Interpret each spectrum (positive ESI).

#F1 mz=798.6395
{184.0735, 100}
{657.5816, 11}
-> C46H89NO7P+; most likely C46H88NO7P as [M+H]+. No structure assigned. Likely class: Glycerophospholipids. (p = 1.00).
Assigned peaks: m/z 657.5816 C43H77O4+ | m/z 184.0735 C5H15NO4P+

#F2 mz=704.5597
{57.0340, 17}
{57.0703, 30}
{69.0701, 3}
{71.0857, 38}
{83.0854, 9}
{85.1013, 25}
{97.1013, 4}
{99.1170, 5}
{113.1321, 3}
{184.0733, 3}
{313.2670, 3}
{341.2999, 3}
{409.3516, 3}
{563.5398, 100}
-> The ion is C39H79NO7P+. Likely class: Glycerophospholipids. (p = 0.97).
Assigned peaks: m/z 563.5398 C37H71O3+ | m/z 99.1170 C7H15+ | m/z 97.1013 C7H13+ | m/z 85.1013 C6H13+ | m/z 83.0854 C6H11+ | m/z 71.0857 C5H11+ | m/z 57.0703 C4H9+ | m/z 57.0340 C3H5O+

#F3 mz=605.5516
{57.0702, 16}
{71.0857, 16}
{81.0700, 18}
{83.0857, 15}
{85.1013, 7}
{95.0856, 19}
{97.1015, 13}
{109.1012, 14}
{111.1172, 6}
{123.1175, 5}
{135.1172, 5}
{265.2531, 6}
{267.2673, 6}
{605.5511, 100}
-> C39H73O4+; most likely C39H74O5 as [M+H-H2O]+. No structure assigned. (p = 0.92).
Assigned peaks: m/z 605.5511 C39H73O4+ (precursor) | m/z 267.2673 C18H35O+ | m/z 265.2531 C18H33O+ | m/z 135.1172 C10H15+ | m/z 123.1175 C9H15+ | m/z 111.1172 C8H15+ | m/z 109.1012 C8H13+ | m/z 97.1015 C7H13+ | m/z 95.0856 C7H11+ | m/z 85.1013 C6H13+ | m/z 83.0857 C6H11+ | m/z 81.0700 C6H9+ | m/z 71.0857 C5H11+ | m/z 57.0702 C4H9+

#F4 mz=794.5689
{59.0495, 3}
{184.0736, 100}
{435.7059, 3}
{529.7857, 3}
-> C45H81NO8P+; most likely C45H80NO8P as [M+H]+. No structure assigned. Likely class: Glycerophospholipids. (p = 0.91).
Assigned peaks: m/z 184.0736 C5H15NO4P+

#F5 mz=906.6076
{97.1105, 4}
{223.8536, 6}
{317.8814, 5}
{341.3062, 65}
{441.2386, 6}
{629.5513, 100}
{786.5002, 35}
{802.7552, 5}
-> The ion is C47H89NO13P+. Likely class: Glycerophospholipids. (p = 0.98).
Assigned peaks: m/z 629.5513 C41H73O4+ | m/z 441.2386 C23H38O6P+ | m/z 341.3062 C21H41O3+

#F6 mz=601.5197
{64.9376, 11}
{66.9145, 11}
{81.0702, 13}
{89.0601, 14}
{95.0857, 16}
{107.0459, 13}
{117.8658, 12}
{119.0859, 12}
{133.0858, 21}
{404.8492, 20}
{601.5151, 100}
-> The ion is C37H70NaO4+. Another ion of the same compound would help confirm this. (p = 0.91).
Assigned peaks: m/z 601.5151 C37H70NaO4+ (precursor) | m/z 119.0859 C9H11+ | m/z 107.0459 C5H8NaO+ | m/z 95.0857 C7H11+ | m/z 81.0702 C6H9+

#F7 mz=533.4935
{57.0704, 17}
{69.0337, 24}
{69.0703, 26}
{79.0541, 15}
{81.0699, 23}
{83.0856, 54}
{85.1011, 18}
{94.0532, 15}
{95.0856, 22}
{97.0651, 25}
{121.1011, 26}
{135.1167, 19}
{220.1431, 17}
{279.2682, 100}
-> The ion is C35H65O3+. (p = 0.95).
Assigned peaks: m/z 279.2682 C19H35O+ | m/z 135.1167 C10H15+ | m/z 121.1011 C9H13+ | m/z 97.0651 C6H9O+ | m/z 95.0856 C7H11+ | m/z 85.1011 C6H13+ | m/z 83.0856 C6H11+ | m/z 81.0699 C6H9+ | m/z 79.0541 C6H7+ | m/z 69.0703 C5H9+ | m/z 69.0337 C4H5O+ | m/z 57.0704 C4H9+

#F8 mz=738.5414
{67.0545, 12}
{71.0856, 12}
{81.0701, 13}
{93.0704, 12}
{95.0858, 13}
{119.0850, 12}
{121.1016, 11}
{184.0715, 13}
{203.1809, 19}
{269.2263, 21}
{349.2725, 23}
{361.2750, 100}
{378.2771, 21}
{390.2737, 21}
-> The ion is C42H77NO7P+. (p = 1.00).
Assigned peaks: m/z 378.2771 C19H41NO4P+ | m/z 361.2750 C23H37O3+ | m/z 349.2725 C22H37O3+ | m/z 269.2263 C20H29+ | m/z 121.1016 C9H13+ | m/z 119.0850 C9H11+ | m/z 95.0858 C7H11+ | m/z 93.0704 C7H9+ | m/z 81.0701 C6H9+ | m/z 71.0856 C5H11+ | m/z 67.0545 C5H7+

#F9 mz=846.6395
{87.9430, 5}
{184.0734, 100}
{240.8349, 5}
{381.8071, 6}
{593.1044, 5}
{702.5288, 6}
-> ether phosphatidylcholine; PC O-42:7; C50H88NO7P; [M+H]+.
Assigned peaks: m/z 184.0734 C5H15NO4P+

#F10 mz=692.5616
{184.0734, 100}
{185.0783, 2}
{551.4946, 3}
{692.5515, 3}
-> Level 3: PC O-30:0 | C38H78NO7P | [M+H]+.
Assigned peaks: m/z 692.5515 C38H79NO7P+ (precursor) | m/z 184.0734 C5H15NO4P+

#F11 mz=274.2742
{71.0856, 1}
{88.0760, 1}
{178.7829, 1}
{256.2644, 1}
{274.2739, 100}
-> C16H36NO2+; most likely C16H35NO2 as [M+H]+. No structure assigned. (p = 0.94).
Possible structures (probability): Lauryldiethanolamine, CCCCCCCCCCCCN(CCO)CCO as [M+H]+ 41% | Palmitic acid, CCCCCCCCCCCCCCCC(=O)O as [M+NH4]+ 14% | none of these 45%
Assigned peaks: m/z 274.2739 C16H36NO2+ (precursor) | m/z 256.2644 C16H34NO+ (loss of H2O) | m/z 88.0760 C4H10NO+ | m/z 71.0856 C5H11+

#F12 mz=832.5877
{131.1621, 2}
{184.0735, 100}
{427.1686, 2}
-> Fragments are those of a phosphatidylcholine. Mass fits PC 40:7, C48H82NO8P, as [M+H]+. Only the total of carbons and double bonds is known.
Assigned peaks: m/z 184.0735 C5H15NO4P+

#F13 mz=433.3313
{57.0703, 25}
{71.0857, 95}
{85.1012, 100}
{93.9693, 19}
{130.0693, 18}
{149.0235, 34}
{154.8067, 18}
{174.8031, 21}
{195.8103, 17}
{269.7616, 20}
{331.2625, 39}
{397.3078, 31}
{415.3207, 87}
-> The ion is C27H45O4+. (p = 0.99).
Assigned peaks: m/z 415.3207 C27H43O3+ (loss of H2O) | m/z 331.2625 C22H35O2+ | m/z 149.0235 C8H5O3+ | m/z 85.1012 C6H13+ | m/z 71.0857 C5H11+ | m/z 57.0703 C4H9+

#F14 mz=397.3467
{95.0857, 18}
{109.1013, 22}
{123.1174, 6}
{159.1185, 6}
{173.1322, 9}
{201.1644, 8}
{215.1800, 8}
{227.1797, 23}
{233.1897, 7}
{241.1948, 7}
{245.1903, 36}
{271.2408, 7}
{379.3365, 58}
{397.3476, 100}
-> The ion is C28H45O+. Likely class: Steroids and steroid derivatives. (p = 1.00).
Assigned peaks: m/z 397.3476 C28H45O+ (precursor) | m/z 379.3365 C28H43+ (loss of H2O) | m/z 245.1903 C17H25O+ | m/z 241.1948 C18H25+ | m/z 233.1897 C16H25O+ | m/z 227.1797 C17H23+ | m/z 215.1800 C16H23+ | m/z 201.1644 C15H21+ | m/z 173.1322 C13H17+ | m/z 123.1174 C9H15+ | m/z 109.1013 C8H13+ | m/z 95.0857 C7H11+

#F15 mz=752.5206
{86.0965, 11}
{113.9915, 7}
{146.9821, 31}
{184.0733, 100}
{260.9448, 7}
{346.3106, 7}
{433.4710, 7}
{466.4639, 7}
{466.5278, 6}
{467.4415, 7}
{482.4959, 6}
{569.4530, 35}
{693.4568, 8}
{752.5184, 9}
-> The ion is C40H76NNaO8P+. Likely class: Glycerophospholipids. (p = 0.98).
Assigned peaks: m/z 752.5184 C40H76NNaO8P+ (precursor) | m/z 482.4959 C31H64NO2+ | m/z 466.4639 C30H60NO2+ | m/z 346.3106 C23H40NO+ | m/z 146.9821 C2H5NaO4P+ | m/z 86.0965 C5H12N+

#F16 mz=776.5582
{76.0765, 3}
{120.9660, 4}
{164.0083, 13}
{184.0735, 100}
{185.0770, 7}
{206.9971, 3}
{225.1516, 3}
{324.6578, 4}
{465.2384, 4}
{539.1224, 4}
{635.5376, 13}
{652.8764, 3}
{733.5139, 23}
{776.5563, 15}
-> The ion is C43H80NNaO7P+. Another ion of the same compound would help confirm this. (p = 0.98).
Assigned peaks: m/z 776.5563 C43H80NNaO7P+ (precursor) | m/z 733.5139 C41H75NaO7P+ (loss of C2H5N) | m/z 635.5376 C41H72NaO3+ | m/z 465.2384 C23H39NaO6P+ | m/z 164.0083 C2H8NNaO4P+

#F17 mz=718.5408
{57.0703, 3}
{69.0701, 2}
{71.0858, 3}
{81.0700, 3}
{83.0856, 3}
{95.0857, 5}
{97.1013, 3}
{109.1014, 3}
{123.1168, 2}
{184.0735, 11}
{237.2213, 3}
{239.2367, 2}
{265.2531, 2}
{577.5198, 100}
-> The ion is C39H77NO8P+. (p = 1.00).
Assigned peaks: m/z 577.5198 C37H69O4+ | m/z 184.0735 C5H15NO4P+ | m/z 95.0857 C7H11+

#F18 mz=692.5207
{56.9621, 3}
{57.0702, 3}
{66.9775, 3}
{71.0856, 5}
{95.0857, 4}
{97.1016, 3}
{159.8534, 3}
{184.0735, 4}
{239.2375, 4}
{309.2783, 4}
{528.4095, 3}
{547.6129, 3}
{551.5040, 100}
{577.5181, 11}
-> Fragments are those of a phosphatidylethanolamine. Mass fits PE 32:0, C37H74NO8P, as [M+H]+.
Assigned peaks: m/z 551.5040 C35H67O4+ | m/z 239.2375 C16H31O+ | m/z 71.0856 C5H11+

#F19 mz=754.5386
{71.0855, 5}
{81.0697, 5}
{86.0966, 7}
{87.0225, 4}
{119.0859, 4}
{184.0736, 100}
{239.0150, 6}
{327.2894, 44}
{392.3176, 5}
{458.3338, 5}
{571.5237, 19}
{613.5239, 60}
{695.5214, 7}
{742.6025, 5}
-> The ion is C42H77NO8P+. Likely class: Glycerophospholipids. (p = 0.99).
Assigned peaks: m/z 571.5237 C35H72O3P+ | m/z 392.3176 C24H42NO3+ | m/z 327.2894 C20H39O3+ | m/z 184.0736 C5H15NO4P+ | m/z 119.0859 C9H11+ | m/z 86.0966 C5H12N+ | m/z 81.0697 C6H9+ | m/z 71.0855 C5H11+

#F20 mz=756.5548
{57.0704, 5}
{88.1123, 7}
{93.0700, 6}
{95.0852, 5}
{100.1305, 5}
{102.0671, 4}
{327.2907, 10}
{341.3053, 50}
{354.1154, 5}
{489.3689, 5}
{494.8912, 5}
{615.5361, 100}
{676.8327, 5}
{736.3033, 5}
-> Fragments are those of a phosphatidylethanolamine. Mass fits PE 37:3, C42H78NO8P, as [M+H]+. Only the total of carbons and double bonds is known.
Assigned peaks: m/z 615.5361 C40H71O4+ | m/z 489.3689 C27H54O5P+ | m/z 341.3053 C21H41O3+ | m/z 327.2907 C20H39O3+ | m/z 95.0852 C7H11+ | m/z 93.0700 C7H9+ | m/z 88.1123 C5H14N+ | m/z 57.0704 C4H9+

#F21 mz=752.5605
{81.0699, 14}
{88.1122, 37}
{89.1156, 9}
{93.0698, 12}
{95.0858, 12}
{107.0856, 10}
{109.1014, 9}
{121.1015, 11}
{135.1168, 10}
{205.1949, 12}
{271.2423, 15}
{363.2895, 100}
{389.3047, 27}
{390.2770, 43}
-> The ion is C43H79NO7P+. (p = 0.99).
Assigned peaks: m/z 390.2770 C20H41NO4P+ | m/z 389.3047 C25H41O3+ | m/z 363.2895 C23H39O3+ | m/z 271.2423 C20H31+ | m/z 205.1949 C15H25+ | m/z 135.1168 C10H15+ | m/z 121.1015 C9H13+ | m/z 109.1014 C8H13+ | m/z 107.0856 C8H11+ | m/z 95.0858 C7H11+ | m/z 93.0698 C7H9+ | m/z 88.1122 C5H14N+ | m/z 81.0699 C6H9+

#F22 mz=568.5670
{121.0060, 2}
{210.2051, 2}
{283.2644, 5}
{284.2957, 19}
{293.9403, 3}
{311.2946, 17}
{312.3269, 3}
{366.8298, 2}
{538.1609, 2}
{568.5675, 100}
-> The ion is C36H74NO3+. Likely class: Fatty Acyls. (p = 0.99).
Assigned peaks: m/z 568.5675 C36H74NO3+ (precursor) | m/z 312.3269 C20H42NO+ | m/z 311.2946 C20H39O2+ | m/z 284.2957 C18H38NO+ | m/z 283.2644 C18H35O2+

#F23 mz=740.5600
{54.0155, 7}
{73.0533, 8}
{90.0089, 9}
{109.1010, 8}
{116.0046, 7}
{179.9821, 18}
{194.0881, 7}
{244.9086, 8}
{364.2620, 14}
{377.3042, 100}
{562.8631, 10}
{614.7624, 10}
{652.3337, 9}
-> Best ion formula, uncertain: C42H79NO7P+.
Assigned peaks: m/z 377.3042 C24H41O3+ | m/z 364.2620 C18H39NO4P+ | m/z 109.1010 C8H13+

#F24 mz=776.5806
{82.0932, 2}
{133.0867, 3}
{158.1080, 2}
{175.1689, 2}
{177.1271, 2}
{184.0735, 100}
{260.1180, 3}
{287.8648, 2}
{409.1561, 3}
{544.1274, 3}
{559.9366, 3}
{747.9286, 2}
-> The ion is C42H83NO9P+. Likely class: Glycerophospholipids. (p = 0.92).
Assigned peaks: m/z 184.0735 C5H15NO4P+

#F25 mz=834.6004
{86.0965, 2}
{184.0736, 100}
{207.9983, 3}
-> [M+H]+ of PC 40:6, C48H84NO8P (rule-based lipid annotation). Only the total of carbons and double bonds is known.
Assigned peaks: m/z 184.0736 C5H15NO4P+

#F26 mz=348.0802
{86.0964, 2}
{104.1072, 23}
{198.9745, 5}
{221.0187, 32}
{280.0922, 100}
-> Level 4: C16H14FN3O3S | [M+H]+.
Assigned peaks: m/z 221.0187 C10H6FN2OS+

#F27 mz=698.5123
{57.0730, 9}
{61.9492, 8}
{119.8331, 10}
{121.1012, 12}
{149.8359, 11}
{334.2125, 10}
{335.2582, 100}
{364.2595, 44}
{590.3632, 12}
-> The ion is C39H73NO7P+. Likely class: Glycerophospholipids. (p = 0.92).
Assigned peaks: m/z 364.2595 C22H36O4+• | m/z 335.2582 C21H35O3+ | m/z 121.1012 C9H13+

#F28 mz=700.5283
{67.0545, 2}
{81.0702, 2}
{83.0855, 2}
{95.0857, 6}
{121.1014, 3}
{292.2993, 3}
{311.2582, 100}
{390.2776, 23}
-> C39H75NO7P+; most likely C39H74NO7P as [M+H]+. No structure assigned. Likely class: Glycerophospholipids. (p = 0.95).
Assigned peaks: m/z 390.2776 C20H41NO4P+ | m/z 311.2582 C19H35O3+ | m/z 95.0857 C7H11+

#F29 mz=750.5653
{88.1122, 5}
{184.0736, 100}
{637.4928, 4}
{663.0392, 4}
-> The ion is C40H81NO9P+. (p = 0.92).
Assigned peaks: m/z 184.0736 C5H15NO4P+ | m/z 88.1122 C5H14N+

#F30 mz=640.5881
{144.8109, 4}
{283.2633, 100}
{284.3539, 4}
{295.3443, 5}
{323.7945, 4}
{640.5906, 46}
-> The ion is C39H78NO5+. (p = 0.93).
Assigned peaks: m/z 640.5906 C39H78NO5+ (precursor) | m/z 283.2633 C18H35O2+

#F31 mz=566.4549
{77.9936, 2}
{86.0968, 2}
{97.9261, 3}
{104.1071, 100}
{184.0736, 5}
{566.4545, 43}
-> The ion is C30H65NO6P+. Likely class: Glycerophospholipids. (p = 0.99).
Assigned peaks: m/z 566.4545 C30H65NO6P+ (precursor) | m/z 184.0736 C5H15NO4P+ | m/z 104.1071 C5H14NO+

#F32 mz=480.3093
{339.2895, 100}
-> The ion is C23H47NO7P+. Likely class: Glycerophospholipids. (p = 1.00).
Assigned peaks: m/z 339.2895 C21H39O3+

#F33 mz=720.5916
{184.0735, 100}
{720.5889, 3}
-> Lipid PC O-32:0 (C40H82NO7P, [M+H]+); chains and positions are not fixed. (p = 0.91).
Assigned peaks: m/z 720.5889 C40H83NO7P+ (precursor) | m/z 184.0735 C5H15NO4P+

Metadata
Source: Homo sapiens
MS platform: Thermo Q Exactive Orbitrap
Sample metadata: genotype: wild type control; strain: 22Rv1; extract: butanol-methanol 1:1; material: prostate cancer cells; chromatography: Reversed phase; Acquity CSH C18 (100 x 2.1mm, 1.7um); condition: 22rv1_CTL
Project: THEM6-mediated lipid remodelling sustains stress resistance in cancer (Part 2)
